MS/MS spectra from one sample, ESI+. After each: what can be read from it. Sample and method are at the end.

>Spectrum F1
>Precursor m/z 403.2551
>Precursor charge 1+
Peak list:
70.0652; 28.71 [C4H8N+]
72.0808; 33.74 [C4H10N+]
74.0600; 21.68 [C3H8NO+]
84.0811; 12.99 [C5H10N+]
86.0969; 100.00 [C5H12N+]
116.0706; 29.22 [C5H10NO2+]
120.0805; 10.42 [C8H10N+]
132.1020; 12.13 [C6H14NO2+]
143.1179; 27.86 [C7H15N2O+]
171.1127; 13.61 [C8H15N2O2+]
173.1285; 42.14 [C8H17N2O2+]
187.1442; 8.80 [C9H19N2O2+]
201.1239; 28.91 [C9H17N2O3+]
203.1396; 43.02 [C9H19N2O3+]
233.1496; 54.49 [C10H21N2O4+ (C8H14N2O2 lost)]
272.1612; 7.86 [C12H22N3O4+ (C6H13NO2 lost)]
314.2084; 10.43 [C15H28N3O4+ (C3H7NO2 lost)]
385.2417; 9.78
-> Ion C18H35N4O6+, likely [M+H]+ of C18H34N4O6; structure open. Elutes at 439 s. Energy setting: 30.

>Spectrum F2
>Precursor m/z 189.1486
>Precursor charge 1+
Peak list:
67.0543; 6.64 [C5H7+ (C5H14O3 lost)]
69.0699; 4.68 [C5H9+ (C5H12O3 lost)]
71.0492; 100.00 [C4H7O+ (C6H14O2 lost)]
72.8912; 1.99
79.0543; 4.50 [C6H7+ (C4H14O3 lost)]
81.0706; 2.81
83.0861; 2.32
85.0653; 17.76 [C5H9O+ (C5H12O2 lost)]
93.0701; 5.04 [C7H9+ (C3H12O3 lost)]
97.0651; 4.67 [C6H9O+ (C4H12O2 lost)]
107.0859; 4.52 [C8H11+ (C2H10O3 lost)]
135.1169; 14.00 [C10H15+ (3 H2O lost)]
153.1275; 8.09 [C10H17O+ (2 H2O lost)]
171.1380; 54.83 [C10H19O2+ (H2O lost)]
-> Ion C10H21O3+, likely [M+H]+ of C10H20O3; structure open. Elutes at 440 s. Energy setting: 30.
Candidates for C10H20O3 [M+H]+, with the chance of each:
- 10-Hydroxydecanoic acid, O=C(O)CCCCCCCCCO (0.06)
- 2,6-Dimethyl-7-octene-2,3,6-triol, C=CC(C)(O)CCC(O)C(C)(C)O (0.04)
- not listed (0.90)

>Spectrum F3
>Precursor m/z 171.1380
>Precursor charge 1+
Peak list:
67.0543; 10.50 [C5H7+ (C5H12O2 lost)]
69.0699; 11.88 [C5H9+ (C5H10O2 lost)]
71.0492; 100.00 [C4H7O+ (C6H12O lost)]
72.0443; 10.91
79.0544; 7.47 [C6H7+ (C4H12O2 lost)]
81.0704; 6.12 [C6H9+ (C4H10O2 lost)]
83.0859; 8.44 [C6H11+ (C4H8O2 lost)]
85.0652; 15.41 [C5H9O+ (C5H10O lost)]
89.0714; 15.72
93.0701; 15.23 [C7H9+ (C3H10O2 lost)]
97.0650; 10.33 [C6H9O+ (C4H10O lost)]
107.0854; 15.50 [C8H11+ (C2H8O2 lost)]
109.1008; 6.36 [C8H13+ (C2H6O2 lost)]
111.0801; 10.03 [C7H11O+ (C3H8O lost)]
135.1170; 11.70 [C10H15+ (2 H2O lost)]
153.0912; 7.29
153.1274; 9.09 [C10H17O+ (H2O lost)]
171.1358; 36.13
-> Composition C10H19O2+; not identified further. Elutes at 441 s. Energy setting: 30.

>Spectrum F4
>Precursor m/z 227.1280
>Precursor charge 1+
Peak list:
67.0544; 16.17 [C5H7+ (C7H12O4 lost)]
71.0494; 14.79 [C4H7O+ (C8H12O3 lost)]
85.0653; 100.00 [C5H9O+ (C7H10O3 lost)]
107.0856; 14.34
111.0439; 10.98 [C6H7O2+ (C6H12O2 lost)]
119.0853; 10.64 [C9H11+ (C3H8O4 lost)]
121.0647; 9.72
121.1015; 15.54
131.0857; 41.97 [C10H11+ (C2H8O4 lost)]
145.1015; 23.83 [C11H13+ (CH6O4 lost)]
147.0804; 7.79 [C10H11O+ (C2H8O3 lost)]
149.0963; 50.39 [C10H13O+ (C2H6O3 lost)]
163.1118; 24.50 [C11H15O+ (CH2O2 + H2O lost)]
165.0907; 9.52 [C10H13O2+ (C2H6O2 lost)]
167.1065; 34.40 [C10H15O2+ (C2H4O2 lost)]
191.1069; 79.25 [C12H15O2+ (2 H2O lost)]
209.1174; 87.16 [C12H17O3+ (H2O lost)]
227.1275; 71.44 [C12H19O4+ (precursor)]
-> [M+H]+ of C12H18O4. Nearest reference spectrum 12-hydroxyjasmonic acid, O=C(O)CC1CCC(=O)C1CC=CCCO; the fit is partial, so an isomer is as likely. Elutes at 442 s. Energy setting: 30.

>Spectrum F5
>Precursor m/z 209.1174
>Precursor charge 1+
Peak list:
69.0700; 9.73 [C5H9+ (C7H8O3 lost)]
71.0492; 15.59 [C4H7O+ (C8H10O2 lost)]
79.0546; 14.27 [C6H7+ (C6H10O3 lost)]
93.0702; 15.48 [C7H9+ (C5H8O3 lost)]
105.0700; 10.67 [C8H9+ (C4H8O3 lost)]
107.0494; 6.98 [C7H7O+ (C5H10O2 lost)]
107.0856; 28.44 [C8H11+ (C4H6O3 lost)]
121.0648; 26.39 [C8H9O+ (C4H8O2 lost)]
121.1013; 19.19 [C9H13+ (C3H4O3 lost)]
131.0856; 85.30 [C10H11+ (C2H6O3 lost)]
145.1013; 31.84 [C11H13+ (CH2O2 + H2O lost)]
149.0963; 73.24 [C10H13O+ (C2H4O2 lost)]
153.0548; 11.11 [C8H9O3+ (C4H8 lost)]
163.1118; 27.10 [C11H15O+ (CH2O2 lost)]
165.0913; 5.62 [C10H13O2+ (C2H4O lost)]
167.1071; 5.96 [C10H15O2+ (C2H2O lost)]
191.1068; 47.36 [C12H15O2+ (H2O lost)]
209.1173; 100.00 [C12H17O3+ (precursor)]
-> Composition C12H17O3+; not identified further. Elutes at 442 s. Energy setting: 30.

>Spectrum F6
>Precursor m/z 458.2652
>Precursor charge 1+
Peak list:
50.9162; 3.18
70.0653; 3.30 [C4H8N+]
72.0809; 8.55 [C4H10N+]
84.0812; 5.30 [C5H10N+]
86.0969; 6.51 [C5H12N+]
107.0492; 5.79 [C7H7O+]
123.0442; 2.22 [C7H7O2+]
149.0602; 2.25 [C9H9O2+]
165.0550; 4.57 [C9H9O3+]
206.1177; 52.00 [C12H16NO2+]
236.1281; 8.55 [C13H18NO3+]
265.1789; 3.91
366.2239; 1.56
370.2161; 3.47
394.2164; 1.54
412.2282; 6.05
441.2389; 14.44 [C25H33N2O5+ (NH3 lost)]
458.2652; 100.00 [C25H36N3O5+ (precursor)]
-> Composition C25H36N3O5+; not identified further. Class: Phenols. Elutes at 443 s. Energy setting: 30.

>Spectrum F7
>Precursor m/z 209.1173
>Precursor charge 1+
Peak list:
69.0700; 9.67 [C5H9+ (C7H8O3 lost)]
71.0492; 15.01 [C4H7O+ (C8H10O2 lost)]
79.0546; 12.78 [C6H7+ (C6H10O3 lost)]
91.0545; 5.59 [C7H7+ (C5H10O3 lost)]
93.0703; 14.67 [C7H9+ (C5H8O3 lost)]
105.0700; 11.36 [C8H9+ (C4H8O3 lost)]
107.0492; 5.40 [C7H7O+ (C5H10O2 lost)]
107.0856; 26.00 [C8H11+ (C4H6O3 lost)]
121.0648; 27.15 [C8H9O+ (C4H8O2 lost)]
121.1012; 19.81 [C9H13+ (C3H4O3 lost)]
131.0856; 85.45 [C10H11+ (C2H6O3 lost)]
145.1013; 31.40 [C11H13+ (CH2O2 + H2O lost)]
149.0962; 67.24 [C10H13O+ (C2H4O2 lost)]
153.0547; 12.23 [C8H9O3+ (C4H8 lost)]
163.1118; 28.27 [C11H15O+ (CH2O2 lost)]
167.1061; 5.73 [C10H15O2+ (C2H2O lost)]
191.1067; 45.17 [C12H15O2+ (H2O lost)]
209.1173; 100.00 [C12H17O3+ (precursor)]
-> Composition C12H17O3+; not identified further. Elutes at 446 s. Energy setting: 30.

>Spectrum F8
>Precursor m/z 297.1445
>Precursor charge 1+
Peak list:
70.0650; 1.91
84.0813; 11.21 [C5H10N+]
86.0968; 3.56
130.0861; 5.33 [C6H12NO2+ (C8H9NO3 lost)]
150.0915; 82.96 [C9H12NO+ (C5H9NO4 lost)]
167.1183; 5.40 [C9H15N2O+ (C5H6O4 lost)]
177.1025; 4.42 [C10H13N2O+ (C4H8O4 lost)]
178.0862; 3.70
192.1023; 18.80 [C11H14NO2+ (C3H7NO3 lost)]
195.1128; 6.13 [C10H15N2O2+ (C4H6O3 lost)]
209.1286; 12.46 [C11H17N2O2+ (C3H4O3 lost)]
213.1234; 28.47 [C10H17N2O3+ (C4H4O2 lost)]
219.1133; 4.31 [C12H15N2O2+ (C2H6O3 lost)]
237.1235; 26.88 [C12H17N2O3+ (C2H4O2 lost)]
251.1395; 5.04 [C13H19N2O3+ (CH2O2 lost)]
255.1339; 100.00 [C12H19N2O4+ (C2H2O lost)]
279.1337; 7.36 [C14H19N2O4+ (H2O lost)]
297.1449; 77.25 [C14H21N2O5+ (precursor)]
-> Best ion formula, uncertain: C14H21N2O5+. Elutes at 446 s. Energy setting: 30.

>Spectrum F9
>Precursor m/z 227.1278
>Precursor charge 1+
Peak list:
67.0544; 11.68 [C5H7+ (C7H12O4 lost)]
71.0492; 13.15 [C4H7O+ (C8H12O3 lost)]
85.0652; 100.00 [C5H9O+ (C7H10O3 lost)]
107.0856; 9.92
111.0442; 9.72 [C6H7O2+ (C6H12O2 lost)]
119.0855; 11.16 [C9H11+ (C3H8O4 lost)]
121.0649; 6.50
121.1012; 11.68
125.0595; 6.51 [C7H9O2+ (C5H10O2 lost)]
131.0856; 42.21 [C10H11+ (C2H8O4 lost)]
145.1014; 19.43 [C11H13+ (CH6O4 lost)]
149.0962; 50.15 [C10H13O+ (C2H6O3 lost)]
163.1117; 21.59 [C11H15O+ (CH2O2 + H2O lost)]
165.0911; 9.87 [C10H13O2+ (C2H6O2 lost)]
167.1068; 40.09 [C10H15O2+ (C2H4O2 lost)]
191.1067; 69.68 [C12H15O2+ (2 H2O lost)]
209.1173; 91.31 [C12H17O3+ (H2O lost)]
227.1277; 64.60 [C12H19O4+ (precursor)]
-> Level 3: C12H18O4 | [M+H]+ | 12-hydroxyjasmonic acid or isomer | O=C(O)CC1CCC(=O)C1CC=CCCO. Elutes at 447 s. Energy setting: 30.

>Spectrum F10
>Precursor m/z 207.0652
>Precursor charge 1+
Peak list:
91.0546; 16.47 [C7H7+ (C4H4O4 lost)]
119.0492; 45.90 [C8H7O+ (C3H4O3 lost)]
129.0332; 1.28
132.0215; 1.28
147.0442; 47.63 [C9H7O2+ (C2H4O2 lost)]
155.9773; 1.36
157.0402; 6.48
164.0471; 1.16
175.0391; 100.00 [C10H7O3+ (CH4O lost)]
179.0702; 5.58 [C10H11O3+ (CO lost)]
183.9724; 1.22
192.0415; 6.47
207.0654; 61.91 [C11H11O4+ (precursor)]
-> Composition C11H11O4+; not identified further. Elutes at 448 s. Energy setting: 30.

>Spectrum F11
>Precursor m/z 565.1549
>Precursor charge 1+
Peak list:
295.0605; 48.88 [C17H11O5+]
325.0708; 58.98 [C18H13O6+]
337.0707; 55.03 [C19H13O6+]
349.0703; 62.40
379.0813; 100.00
391.0813; 53.86
397.0917; 35.96 [C21H17O8+ (C5H12O6 lost)]
409.0922; 54.10
427.1022; 70.51 [C22H19O9+ (C4H10O5 lost)]
445.1092; 40.60
457.1104; 39.92
469.1128; 44.24 [C24H21O10+ (C2H8O4 lost)]
481.1123; 45.85 [C25H21O10+ (CH8O4 lost)]
493.1143; 33.62 [C26H21O10+ (H8O4 lost)]
499.1228; 52.98 [C25H23O11+ (CH6O3 lost)]
511.1235; 92.04 [C26H23O11+ (3 H2O lost)]
529.1336; 99.12 [C26H25O12+ (2 H2O lost)]
547.1450; 69.97 [C26H27O13+ (H2O lost)]
-> Level 2: Isoschaftoside | C26H28O14 | [M+H]+ | O=c1cc(-c2ccc(O)cc2)oc2c(C3OC(CO)C(O)C(O)C3O)c(O)c(C3OCC(O)C(O)C3O)c(O)c12 The spectrum does not separate it from Schaftoside (O=c1cc(-c2ccc(O)cc2)oc2c(C3OCC(O)C(O)C3O)c(O)c(C3OC(CO)C(O)C(O)C3O)c(O)c12). Elutes at 450 s. Energy setting: 30.

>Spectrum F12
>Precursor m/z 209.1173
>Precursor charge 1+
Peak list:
71.0492; 10.83 [C4H7O+ (C8H10O2 lost)]
79.0546; 8.14 [C6H7+ (C6H10O3 lost)]
93.0701; 7.26 [C7H9+ (C5H8O3 lost)]
105.0699; 5.85 [C8H9+ (C4H8O3 lost)]
107.0856; 14.78 [C8H11+ (C4H6O3 lost)]
121.0648; 12.49 [C8H9O+ (C4H8O2 lost)]
121.1012; 13.96 [C9H13+ (C3H4O3 lost)]
125.0596; 5.86 [C7H9O2+ (C5H8O lost)]
131.0856; 50.29 [C10H11+ (C2H6O3 lost)]
145.1013; 26.51 [C11H13+ (CH2O2 + H2O lost)]
149.0962; 59.67 [C10H13O+ (C2H4O2 lost)]
153.0546; 7.28 [C8H9O3+ (C4H8 lost)]
163.1117; 25.51 [C11H15O+ (CH2O2 lost)]
165.0910; 14.81 [C10H13O2+ (C2H4O lost)]
167.1068; 21.53 [C10H15O2+ (C2H2O lost)]
173.0959; 5.85 [C12H13O+ (2 H2O lost)]
191.1067; 55.18 [C12H15O2+ (H2O lost)]
209.1172; 100.00 [C12H17O3+ (precursor)]
-> Composition C12H17O3+; not identified further. Elutes at 451 s. Energy setting: 30.

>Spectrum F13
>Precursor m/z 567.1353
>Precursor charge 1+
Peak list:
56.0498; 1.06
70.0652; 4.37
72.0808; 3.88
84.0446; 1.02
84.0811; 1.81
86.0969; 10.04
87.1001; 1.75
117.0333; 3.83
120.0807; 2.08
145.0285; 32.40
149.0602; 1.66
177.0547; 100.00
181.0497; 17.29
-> No annotation. Elutes at 452 s. Energy setting: 30.

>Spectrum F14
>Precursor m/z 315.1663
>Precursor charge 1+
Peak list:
86.0969; 2.29
114.0662; 100.00 [C4H8N3O+]
156.0775; 1.06
166.0611; 3.77
208.1889; 1.05
297.1559; 2.43
315.1665; 7.10 [C13H23N4O5+ (precursor)]
-> Ion C13H23N4O5+, likely [M+H]+ of C13H22N4O5; structure open. Elutes at 453 s. Energy setting: 30.

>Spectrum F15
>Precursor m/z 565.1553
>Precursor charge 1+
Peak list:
86.0968; 40.26
295.0605; 48.73 [C17H11O5+]
307.0605; 30.54 [C18H11O5+]
325.0706; 59.67 [C18H13O6+]
337.0709; 56.59 [C19H13O6+]
349.0699; 46.95
379.0812; 100.00
391.0803; 35.30
397.0904; 28.03
409.0918; 48.61
427.1026; 47.29 [C22H19O9+ (C4H10O5 lost)]
445.1100; 36.35
457.1125; 42.24 [C23H21O10+ (C3H8O4 lost)]
481.1125; 40.50 [C25H21O10+ (CH8O4 lost)]
499.1244; 41.02 [C25H23O11+ (CH6O3 lost)]
511.1241; 64.89 [C26H23O11+ (3 H2O lost)]
529.1345; 60.21 [C26H25O12+ (2 H2O lost)]
547.1448; 36.28 [C26H27O13+ (H2O lost)]
-> [M+H]+ of Isoschaftoside (C26H28O14); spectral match. O=c1cc(-c2ccc(O)cc2)oc2c(C3OC(CO)C(O)C(O)C3O)c(O)c(C3OCC(O)C(O)C3O)c(O)c12 Ambiguous: Schaftoside (O=c1cc(-c2ccc(O)cc2)oc2c(C3OCC(O)C(O)C3O)c(O)c(C3OC(CO)C(O)C(O)C3O)c(O)c12) fits too. Elutes at 454 s. Energy setting: 30.

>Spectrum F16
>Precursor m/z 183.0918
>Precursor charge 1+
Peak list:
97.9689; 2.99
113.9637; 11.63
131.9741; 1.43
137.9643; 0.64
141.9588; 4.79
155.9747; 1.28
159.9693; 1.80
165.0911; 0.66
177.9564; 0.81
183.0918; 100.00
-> Unknown. Elutes at 456 s. Energy setting: 30.

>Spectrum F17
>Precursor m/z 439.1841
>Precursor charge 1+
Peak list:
56.0497; 1.06 [C3H6N+]
70.0652; 6.97 [C4H8N+]
72.0810; 5.05 [C4H10N+]
84.0446; 1.88 [C4H6NO+]
84.0815; 4.64 [C5H10N+]
86.0970; 9.67 [C5H12N+]
110.0709; 2.62
116.0706; 2.14 [C5H10NO2+]
120.0809; 2.72 [C8H10N+]
129.1024; 2.06 [C6H13N2O+]
136.0755; 1.42 [C8H10NO+]
143.1181; 1.31 [C7H15N2O+]
159.8156; 1.08
213.1235; 2.12 [C10H17N2O3+]
324.1906; 1.37
326.1677; 1.77
375.1679; 1.90 [C21H24N2NaO3+ (CH2O2 + H2O lost)]
439.1842; 100.00 [C22H28N2NaO6+ (precursor)]
-> Ion C22H28N2NaO6+, likely [M+Na]+ of C22H28N2O6; structure open. This ion alone may not settle the call. Elutes at 459 s. Energy setting: 30.

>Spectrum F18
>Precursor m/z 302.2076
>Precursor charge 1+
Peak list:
69.0700; 2.34
70.0650; 5.52 [C4H8N+]
72.0807; 2.17
75.0555; 12.33 [C2H7N2O+]
84.0812; 2.44
86.0969; 50.88 [C5H12N+]
116.0706; 1.46
120.0808; 10.68 [C8H10N+ (C6H18N2O4 lost)]
129.1024; 4.69 [C6H13N2O+ (C8H15NO3 lost)]
132.1021; 17.93 [C6H14NO2+ (C8H14N2O2 lost)]
142.0863; 2.72
143.0910; 1.32
143.1180; 100.00 [C7H15N2O+ (C7H13NO3 lost)]
171.1128; 42.36 [C8H15N2O2+ (C6H13NO2 lost)]
228.1720; 1.63
233.1644; 1.50
253.1659; 1.86
302.2103; 7.70 [C14H28N3O4+ (precursor)]
-> Ion C14H28N3O4+, likely [M+H]+ of C14H27N3O4; structure open. Elutes at 459 s. Energy setting: 30.
Candidates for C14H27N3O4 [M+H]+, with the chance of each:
- Gly-Ile-Ile, CCC(C)C(NC(=O)C(NC(=O)CN)C(C)CC)C(=O)O (0.17)
- Gly-Leu-Ile, CCC(C)C(NC(=O)C(CC(C)C)NC(=O)CN)C(=O)O (0.05)
- Gly-Ile-Leu, CCC(C)C(NC(=O)CN)C(=O)NC(CC(C)C)C(=O)O (0.04)
- not listed (0.74)

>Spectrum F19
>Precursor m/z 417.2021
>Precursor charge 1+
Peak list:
70.0652; 5.50 [C4H8N+]
72.0808; 45.53 [C4H10N+]
86.0970; 6.71 [C5H12N+]
116.0706; 3.25
123.0440; 18.20 [C7H7O2+]
143.1179; 1.91
165.0547; 17.22 [C9H9O3+]
171.1496; 2.03
187.1444; 3.63 [C9H19N2O2+]
199.1442; 1.76
203.1397; 3.08
215.1396; 2.82
219.1344; 3.50 [C9H19N2O4+ (C13H10O2 lost)]
235.1444; 5.61 [C13H19N2O2+ (C9H10O4 lost)]
236.1282; 86.96 [C13H18NO3+ (C9H11NO3 lost)]
253.1547; 62.45 [C13H21N2O3+ (C9H8O3 lost)]
399.1922; 3.10
417.2026; 100.00 [C22H29N2O6+ (precursor)]
-> Ion C22H29N2O6+, likely [M+H]+ of C22H28N2O6; structure open. Elutes at 459 s. Energy setting: 30.
Candidates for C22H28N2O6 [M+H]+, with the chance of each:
- O=C(CCc1ccc(O)c(O)c1)NCCCCNC(=O)CCc1ccc(O)c(O)c1 (in silico) (0.20)
- O=C(CCc1ccc(O)cc1O)NCCCCNC(=O)CCc1ccc(O)cc1O (0.04)
- not listed (0.76)

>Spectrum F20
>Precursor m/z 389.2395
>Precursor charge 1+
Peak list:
70.0652; 7.92 [C4H8N+]
72.0807; 5.89 [C4H10N+]
84.0813; 8.85 [C5H10N+]
86.0969; 100.00 [C5H12N+]
110.0708; 4.87 [C5H8N3+]
115.0509; 4.64 [C4H7N2O2+]
116.0707; 10.55 [C5H10NO2+]
120.0804; 11.66 [C8H10N+]
173.1288; 33.96 [C8H17N2O2+]
187.0868; 7.76 [C11H11N2O+]
189.1235; 34.47 [C8H17N2O3+]
201.1234; 27.37 [C9H17N2O3+ (C8H16N2O3 lost)]
242.1018; 7.20 [C11H16NO5+ (C6H17N3O lost)]
246.1242; 8.24
258.1454; 11.91 [C11H20N3O4+ (C6H13NO2 lost)]
274.1190; 8.15
300.1718; 4.93 [C17H22N3O2+ (H11NO4 lost)]
314.2077; 7.26 [C15H28N3O4+ (C2H5NO2 lost)]
-> Ion C17H33N4O6+, likely [M+H]+ of C17H32N4O6; structure open. Elutes at 463 s. Energy setting: 30.

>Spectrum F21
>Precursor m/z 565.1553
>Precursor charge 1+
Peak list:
295.0602; 42.33 [C17H11O5+]
307.0602; 23.21 [C18H11O5+]
325.0705; 49.54 [C18H13O6+]
337.0713; 45.09 [C19H13O6+]
349.0704; 57.08
361.0703; 27.00
363.0864; 19.19
379.0813; 66.80
391.0813; 52.54
409.0922; 63.04
427.1027; 89.26 [C22H19O9+ (C4H10O5 lost)]
433.0921; 23.22 [C24H17O8+ (C2H12O6 lost)]
457.1096; 18.81
481.1132; 34.30 [C25H21O10+ (CH8O4 lost)]
499.1246; 30.59 [C25H23O11+ (CH6O3 lost)]
511.1240; 100.00 [C26H23O11+ (3 H2O lost)]
529.1343; 61.43 [C26H25O12+ (2 H2O lost)]
547.1453; 32.25 [C26H27O13+ (H2O lost)]
-> C26H28O14, seen as [M+H]+. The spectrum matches Isoschaftoside, O=c1cc(-c2ccc(O)cc2)oc2c(C3OC(CO)C(O)C(O)C3O)c(O)c(C3OCC(O)C(O)C3O)c(O)c12 (MSI level 2). The spectrum does not separate it from Schaftoside (O=c1cc(-c2ccc(O)cc2)oc2c(C3OCC(O)C(O)C3O)c(O)c(C3OC(CO)C(O)C(O)C3O)c(O)c12). Elutes at 466 s. Energy setting: 30.

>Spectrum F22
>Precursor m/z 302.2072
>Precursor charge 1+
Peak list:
69.0698; 4.93 [C5H9+]
70.0651; 3.24
72.0810; 2.83
84.0810; 3.09
86.0969; 100.00 [C5H12N+]
107.0490; 1.31
116.0704; 1.97
120.0806; 5.04 [C8H10N+ (C6H18N2O4 lost)]
129.1026; 3.31
132.1022; 10.39 [C6H14NO2+ (C8H14N2O2 lost)]
143.1183; 9.81 [C7H15N2O+ (C7H13NO3 lost)]
171.1130; 17.25 [C8H15N2O2+ (C6H13NO2 lost)]
189.1238; 14.89 [C8H17N2O3+ (C6H11NO lost)]
218.1546; 2.88
256.1165; 5.51
302.2061; 9.55 [C14H28N3O4+ (precursor)]
-> Ion C14H28N3O4+, likely [M+H]+ of C14H27N3O4; structure open. Elutes at 467 s. Energy setting: 30.

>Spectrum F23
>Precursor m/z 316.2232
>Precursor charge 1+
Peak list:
69.0701; 1.52
70.0652; 4.04 [C4H8N+]
72.0809; 2.09
84.0449; 2.38
84.0814; 1.95
86.0969; 84.13 [C5H12N+]
132.1019; 8.00 [C6H14NO2+ (C9H16N2O2 lost)]
157.1337; 100.00 [C8H17N2O+ (C7H13NO3 lost)]
185.1287; 58.98 [C9H17N2O2+ (C6H13NO2 lost)]
187.0717; 2.64
245.1870; 3.08
316.2226; 2.22 [C15H30N3O4+ (precursor)]
-> Ion C15H30N3O4+, likely [M+H]+ of C15H29N3O4; structure open. Elutes at 469 s. Energy setting: 30.
Candidates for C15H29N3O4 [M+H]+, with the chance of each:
- Ala-Ile-Ile, CCC(C)C(NC(=O)C(NC(=O)C(C)N)C(C)CC)C(=O)O (0.08)
- Ala-Ile-Leu, CCC(C)C(NC(=O)C(C)N)C(=O)NC(CC(C)C)C(=O)O (0.06)
- Ala-Leu-Ile, CCC(C)C(NC(=O)C(CC(C)C)NC(=O)C(C)N)C(=O)O (0.05)
- Ala-Leu-Leu, CC(C)CC(NC(=O)C(CC(C)C)NC(=O)C(C)N)C(=O)O (0.03)
- not listed (0.78)

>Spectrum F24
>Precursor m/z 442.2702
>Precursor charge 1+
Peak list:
70.0651; 1.87
72.0808; 23.93 [C4H10N+]
84.0811; 1.40
86.0968; 1.92
107.0492; 6.95 [C7H7O+]
112.1124; 1.71
149.0600; 2.92 [C9H9O2+]
205.1338; 8.80 [C12H17N2O+]
206.1177; 60.06 [C12H16NO2+]
215.1385; 1.68
220.1333; 4.17 [C13H18NO2+]
223.1452; 1.51
276.2071; 4.64 [C16H26N3O+ (C9H10O3 lost)]
277.1913; 4.94 [C16H25N2O2+ (C9H11NO2 lost)]
294.2179; 2.66 [C16H28N3O2+ (C9H8O2 lost)]
371.1967; 1.53
425.2442; 5.39 [C25H33N2O4+ (NH3 lost)]
442.2702; 100.00 [C25H36N3O4+ (precursor)]
-> Ion C25H36N3O4+, likely [M+H]+ of C25H35N3O4; structure open. Elutes at 469 s. Energy setting: 30.
Candidates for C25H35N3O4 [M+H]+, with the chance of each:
- NCCCCN(CCCNC(=O)CCc1ccc(O)cc1)C(=O)CCc1ccc(O)cc1 (in silico) (0.17)
- O=C(CCc1ccc(O)cc1)NCCCCNCCCNC(=O)CCc1ccc(O)cc1 (in silico) (0.03)
- not listed (0.80)

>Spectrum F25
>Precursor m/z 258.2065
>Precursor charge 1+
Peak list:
70.0652; 2.01 [C4H8N+ (C10H20O3 lost)]
81.0704; 0.91
95.0859; 0.93
222.1854; 6.08 [C14H24NO+ (2 H2O lost)]
240.1959; 34.40 [C14H26NO2+ (H2O lost)]
258.2065; 100.00 [C14H28NO3+ (precursor)]
-> Ion C14H28NO3+, likely [M+H]+ of C14H27NO3; structure open. Elutes at 470 s. Energy setting: 30.
Candidates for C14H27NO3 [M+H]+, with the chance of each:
- CC1NC(CCCCCCCC(=O)O)CCC1O (0.21)
- not listed (0.79)

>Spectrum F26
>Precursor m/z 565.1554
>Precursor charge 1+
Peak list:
295.0600; 33.81 [C17H11O5+]
307.0602; 18.64 [C18H11O5+]
325.0708; 38.35 [C18H13O6+]
337.0711; 30.62 [C19H13O6+]
349.0704; 52.64
361.0693; 26.32
363.0870; 21.42
379.0815; 51.61
391.0812; 55.66
409.0921; 66.21
415.0809; 17.07
427.1026; 100.00 [C22H19O9+ (C4H10O5 lost)]
481.1134; 40.48 [C25H21O10+ (CH8O4 lost)]
499.1231; 38.67 [C25H23O11+ (CH6O3 lost)]
511.1241; 97.46 [C26H23O11+ (3 H2O lost)]
529.1340; 59.42 [C26H25O12+ (2 H2O lost)]
547.1436; 31.59 [C26H27O13+ (H2O lost)]
565.1556; 20.00 [C26H29O14+ (precursor)]
-> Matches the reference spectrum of Isoschaftoside. Formula C26H28O14, ion [M+H]+, structure O=c1cc(-c2ccc(O)cc2)oc2c(C3OC(CO)C(O)C(O)C3O)c(O)c(C3OCC(O)C(O)C3O)c(O)c12. Alternative with the same formula: Schaftoside (O=c1cc(-c2ccc(O)cc2)oc2c(C3OCC(O)C(O)C3O)c(O)c(C3OC(CO)C(O)C(O)C3O)c(O)c12). Elutes at 470 s. Energy setting: 30.

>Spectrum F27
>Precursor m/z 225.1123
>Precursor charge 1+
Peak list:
79.0548; 2.61
91.0546; 4.87 [C7H7+ (C5H10O4 lost)]
105.0701; 4.62 [C8H9+ (C4H8O4 lost)]
119.0855; 16.87 [C9H11+ (C3H6O4 lost)]
125.0599; 2.65
129.0701; 2.43
133.1013; 14.04 [C10H13+ (C2H4O4 lost)]
143.0857; 8.51 [C11H11+ (CH6O4 lost)]
145.1015; 2.49
147.0805; 31.30 [C10H11O+ (C2H6O3 lost)]
151.0391; 2.97
161.0962; 78.22 [C11H13O+ (CH2O2 + H2O lost)]
163.1120; 5.73 [C11H15O+ (CH2O3 lost)]
165.0916; 5.56 [C10H13O2+ (C2H4O2 lost)]
179.1068; 22.94 [C11H15O2+ (CH2O2 lost)]
189.0912; 100.00 [C12H13O2+ (2 H2O lost)]
207.1018; 47.66 [C12H15O3+ (H2O lost)]
225.1118; 31.74 [C12H17O4+ (precursor)]
-> Composition C12H17O4+; not identified further. Elutes at 470 s. Energy setting: 30.

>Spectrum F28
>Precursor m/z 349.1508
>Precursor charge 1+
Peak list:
70.0652; 1.87
72.0808; 2.78
86.0970; 2.87
114.0662; 100.00 [C4H8N3O+]
116.0707; 1.45
143.1180; 2.56
166.0614; 3.52
171.1129; 1.05
331.1392; 1.95
349.1498; 4.94 [C16H21N4O5+ (precursor)]
-> Formula C16H20N4O5 ([M+H]+), rings plus double bonds: 9. No structure assigned. Elutes at 474 s. Energy setting: 30.

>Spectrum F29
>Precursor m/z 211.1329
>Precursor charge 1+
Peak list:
69.0700; 13.44 [C5H9+ (*CC=CCC)]
81.0704; 8.59 [C6H9+ (C6H10O3 lost)]
91.0546; 10.22 [C7H7+ (C5H12O3 lost)]
93.0701; 9.14 [C7H9+ (C5H10O3 lost)]
105.0699; 7.45 [C8H9+ (C4H10O3 lost)]
107.0855; 8.31 [C8H11+ (C4H8O3 lost)]
109.0648; 11.24 [C7H9O+ (C5H10O2 lost)]
131.0858; 7.17 [C10H11+ (C2H8O3 lost)]
133.1013; 100.00 [C10H13+ (C2H6O3 lost)]
137.0603; 6.34 [C8H9O2+ (C4H10O lost)]
147.1170; 29.74 [C11H15+ (CH2O2 + H2O lost)]
151.0759; 6.00 [C9H11O2+ (C3H8O lost)]
151.1120; 74.90 [C10H15O+ (*C1CCC(=O)C1CC=CCC)]
155.0705; 22.84 [C8H11O3+ (*CC1C(=O)CCC1CC(=O)O)]
165.1276; 10.13 [C11H17O+ (CH2O2 lost)]
175.1115; 15.27 [C12H15O+ (2 H2O lost)]
193.1225; 50.29 [C12H17O2+ (H2O lost)]
211.1329; 56.54 [C12H19O3+ (precursor)]
-> Level 2: Jasmonic acid | C12H18O3 | [M+H]+ | CCC=CCC1C(=O)CCC1CC(=O)O. Elutes at 475 s. Energy setting: 30.

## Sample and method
Acquired on: Thermo Q Exactive Orbitrap
Study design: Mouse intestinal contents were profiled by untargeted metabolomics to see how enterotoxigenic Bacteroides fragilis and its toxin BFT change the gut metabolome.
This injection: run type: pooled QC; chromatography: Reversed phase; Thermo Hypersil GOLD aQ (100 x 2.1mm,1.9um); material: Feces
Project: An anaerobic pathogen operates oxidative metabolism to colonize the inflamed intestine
